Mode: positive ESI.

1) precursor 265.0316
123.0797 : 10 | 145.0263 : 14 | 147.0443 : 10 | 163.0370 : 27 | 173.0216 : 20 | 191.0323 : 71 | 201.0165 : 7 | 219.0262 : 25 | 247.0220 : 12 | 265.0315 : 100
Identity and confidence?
Ion C12H9O7+, likely [M+H]+ of C12H8O7; structure open. (p = 0.94). It comes off at 230 s.
Possible structures for C12H8O7 [M+H]+ (probability): Purpurogallin-4-carboxylic acid, O=C(O)c1cc(O)c(=O)c2c(O)c(O)c(O)cc2c1: 13%; O=C1CC(O)c2c1oc(=O)c1cc(O)c(O)c(O)c21: 3%; not listed: 84%
Annotated peaks: 147.0443 C9H7O2+; 191.0323 C10H7O4+ (C2H2O3 lost); 247.0220 C12H7O6+ (H2O lost)

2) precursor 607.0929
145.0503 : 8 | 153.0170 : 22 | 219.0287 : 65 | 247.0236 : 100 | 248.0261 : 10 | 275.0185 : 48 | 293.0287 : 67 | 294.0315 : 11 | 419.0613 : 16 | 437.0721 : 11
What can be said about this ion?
Composition C26H23O17+; not identified further. (p = 0.94). It comes off at 200 s.
Annotated peaks: 145.0503 C6H9O4+; 153.0170 C7H5O4+; 219.0287 C11H7O5+; 247.0236 C12H7O6+; 275.0185 C13H7O7+; 293.0287 C13H9O8+; 419.0613 C19H15O11+; 437.0721 C19H17O12+

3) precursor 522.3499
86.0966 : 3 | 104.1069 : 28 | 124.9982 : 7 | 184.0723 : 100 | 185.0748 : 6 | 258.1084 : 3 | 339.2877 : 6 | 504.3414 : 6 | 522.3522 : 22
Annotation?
Composition C26H53NO7P+; not identified further. Class: Glycerophospholipids. (p = 1.00). It comes off at 431 s.
Annotated peaks: 104.1069 C5H14NO+; 124.9982 C2H6O4P+; 184.0723 C5H15NO4P+; 339.2877 C21H39O3+; 504.3414 C26H51NO6P+ (H2O lost); 522.3522 C26H53NO7P+ precursor

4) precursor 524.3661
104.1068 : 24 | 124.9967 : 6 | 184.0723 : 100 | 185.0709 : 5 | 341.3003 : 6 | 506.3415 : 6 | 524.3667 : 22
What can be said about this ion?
Composition C26H55NO7P+; not identified further. Class: Glycerophospholipids. (p = 1.00). It comes off at 459 s.
Annotated peaks: 104.1068 C5H14NO+; 184.0723 C5H15NO4P+; 524.3667 C26H55NO7P+ precursor

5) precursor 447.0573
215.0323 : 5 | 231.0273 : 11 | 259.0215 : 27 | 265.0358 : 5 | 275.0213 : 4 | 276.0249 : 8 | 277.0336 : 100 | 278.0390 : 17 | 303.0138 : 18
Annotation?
Composition C20H15O12+; not identified further. Class: Tannins. (p = 0.91). It comes off at 152 s.
Annotated peaks: 215.0323 C12H7O4+; 231.0273 C12H7O5+; 259.0215 C13H7O6+; 265.0358 C12H9O7+; 275.0213 C13H7O7+; 277.0336 C13H9O7+

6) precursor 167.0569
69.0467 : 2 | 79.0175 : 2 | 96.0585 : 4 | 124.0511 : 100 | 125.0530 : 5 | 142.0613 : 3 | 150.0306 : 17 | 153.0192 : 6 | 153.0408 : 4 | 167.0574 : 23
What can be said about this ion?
Ion C6H7N4O2+, likely [M+H]+ of C6H6N4O2; structure open. (p = 0.99). It comes off at 25 s.
Possible structures for C6H6N4O2 [M+H]+ (probability): 7-methylxanthine, Cn1cnc2nc(O)nc(O)c21: 12%; Cn1c(O)nc(O)c2ncnc1-2 (in silico): 5%; not listed: 83%
Annotated peaks: 124.0511 C5H6N3O+ (HNCO lost); 150.0306 C6H4N3O2+ (NH3 lost); 153.0408 C5H5N4O2+ (CH2 lost); 167.0574 C6H7N4O2+ precursor

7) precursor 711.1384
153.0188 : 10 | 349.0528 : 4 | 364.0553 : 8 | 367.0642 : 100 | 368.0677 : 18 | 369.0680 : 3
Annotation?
Composition C28H32NaO20+; not identified further. Class: Organooxygen compounds. (p = 0.96). It comes off at 27 s.
Annotated peaks: 153.0188 C7H5O4+

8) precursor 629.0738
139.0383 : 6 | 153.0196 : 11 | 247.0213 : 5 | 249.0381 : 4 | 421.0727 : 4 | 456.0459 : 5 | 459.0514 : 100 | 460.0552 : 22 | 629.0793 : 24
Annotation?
Composition C26H22NaO17+; not identified further. This ion alone may not settle the call. (p = 0.92). It comes off at 201 s.
Annotated peaks: 153.0196 C7H5O4+; 629.0793 C26H22NaO17+ precursor

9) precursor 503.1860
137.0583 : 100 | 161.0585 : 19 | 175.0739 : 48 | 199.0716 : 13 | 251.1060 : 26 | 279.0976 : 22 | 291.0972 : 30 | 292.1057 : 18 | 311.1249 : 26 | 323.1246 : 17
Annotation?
Composition C26H31O10+; not identified further. (p = 1.00). It comes off at 242 s.
Annotated peaks: 137.0583 C8H9O2+; 161.0585 C10H9O2+; 175.0739 C11H11O2+; 251.1060 C17H15O2+; 311.1249 C19H19O4+; 323.1246 C20H19O4+

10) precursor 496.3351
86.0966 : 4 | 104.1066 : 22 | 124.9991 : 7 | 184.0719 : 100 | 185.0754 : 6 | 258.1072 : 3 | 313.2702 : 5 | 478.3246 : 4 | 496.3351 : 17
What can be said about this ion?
Composition C24H51NO7P+; not identified further. Class: Glycerophospholipids. (p = 0.99). It comes off at 421 s.
Annotated peaks: 86.0966 C5H12N+; 104.1066 C5H14NO+; 124.9991 C2H6O4P+; 184.0719 C5H15NO4P+; 496.3351 C24H51NO7P+ precursor

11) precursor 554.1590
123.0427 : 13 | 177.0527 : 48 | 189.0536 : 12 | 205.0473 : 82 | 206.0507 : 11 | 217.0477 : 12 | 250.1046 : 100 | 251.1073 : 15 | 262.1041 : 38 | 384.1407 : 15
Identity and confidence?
Composition C28H28NO11+; not identified further. Class: Flavonoids. (p = 1.00). It comes off at 244 s.
Annotated peaks: 123.0427 C7H7O2+; 189.0536 C11H9O3+; 217.0477 C12H9O4+

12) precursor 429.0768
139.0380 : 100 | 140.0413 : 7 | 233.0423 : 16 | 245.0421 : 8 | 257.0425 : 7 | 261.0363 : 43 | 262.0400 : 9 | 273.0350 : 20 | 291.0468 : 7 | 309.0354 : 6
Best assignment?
Ion C21H17O10+, likely [M+H]+ of C21H16O10; structure open. (p = 0.94). It comes off at 251 s.
Possible structures for C21H16O10 [M+H]+ (probability): Theaflavic acid, O=C(O)c1cc(O)c(=O)c2c(O)c(O)cc(C3Oc4cc(O)cc(O)c4CC3O)c2c1: 38%; O=C(O)c1cc(O)c(=O)c2c(O)c(O)c(O)c(C3COc4cc(O)cc(O)c4C3)c2c1: 7%; O=COc1cc(=O)c(O)c2c(O)c(O)cc(C3Oc4cc(O)cc(O)c4CC3O)c2c1: 4%; O=C1C=C(C2Oc3cc(O)cc(O)c3CC2O)C2c3cc(O)c(O)c(O)c3C(=O)C12O: 3%; not listed: 48%
Annotated peaks: 139.0380 C7H7O3+; 233.0423 C12H9O5+; 245.0421 C13H9O5+; 257.0425 C14H9O5+

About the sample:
Source given for the study: food metagenome
Mass spectrometer: maXis
Material: food
Extract: ethanol-water
Method: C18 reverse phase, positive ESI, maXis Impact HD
Title: GFOP - Food - Plate1-26;28
Accession: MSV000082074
